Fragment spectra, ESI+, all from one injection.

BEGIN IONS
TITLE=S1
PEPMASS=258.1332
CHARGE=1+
86.0965 176 C5H12N+
97.0283 435 C5H5O2+
104.1069 999 C5H14NO+
112.0392 287 C5H6NO2+
143.0576 271
164.1068 114 C10H14NO+ (C2H6O4 lost)
210.1125 233 C11H16NO3+ (CH4O2 lost)
212.1281 496 C11H18NO3+ (CH2O2 lost)
239.0632 183
258.1335 807 C12H20NO5+ (precursor)
END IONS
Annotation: Composition C12H20NO5+; not identified further. Class: Carboxylic acids and derivatives. Retention time: 0.4 min.

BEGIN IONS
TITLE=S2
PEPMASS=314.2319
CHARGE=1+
85.0284 999 C4H5O2+
94.0424 47
117.8560 49
128.0772 51
134.0600 56 C8H8NO+
227.1172 116
255.1121 102
269.1279 93
287.1398 72
314.2312 265 C17H32NO4+ (precursor)
END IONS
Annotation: Composition C17H32NO4+; not identified further. Class: Fatty Acyls. Retention time: 4.3 min.

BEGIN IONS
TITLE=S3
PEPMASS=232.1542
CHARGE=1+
60.0812 98 C3H10N+
85.0285 999 C4H5O2+
173.0807 148 C8H13O4+ (C3H9N lost)
232.1542 331 C11H22NO4+ (precursor)
END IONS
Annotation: Lipid CAR 4:0 (C11H21NO4, [M+H]+), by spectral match. Compound class: acylcarnitine. Retention time: 0.6 min.

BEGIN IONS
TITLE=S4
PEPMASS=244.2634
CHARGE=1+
57.0704 83 C4H9+
62.0604 112 C2H8NO+
66.9209 60
71.0858 116 C5H11+
165.8616 83
191.0362 81
244.2639 999 C15H34NO+ (precursor)
END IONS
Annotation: Ion C15H34NO+, likely [M+H]+ of C15H33NO; structure open. Retention time: 5.3 min.
Possible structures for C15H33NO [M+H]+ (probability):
- laurixamine, CCCCCCCCCCCCOCCCN (0.41)
- 2-(tridecan-2-ylamino)ethanol, CCCCCCCCCCCC(C)NCCO (0.05)
- 2-(11-methyldodecoxy)ethanamine, CC(C)CCCCCCCCCCOCCN (0.03)
- none of these (0.51)

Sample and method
Organism: Homo sapiens
Instrument: Q Exactive
Clinical group: sleep deprivation
Time: Visit1
Extract: methanol-water (4:1)
Material: blood plasma
Method: C18 positive mode Q Exactive
Sampling clock time: 11:15
Data set: ONR Primary - Human-Plasma
Tags: GNPS, metabolomics, sleep, humans
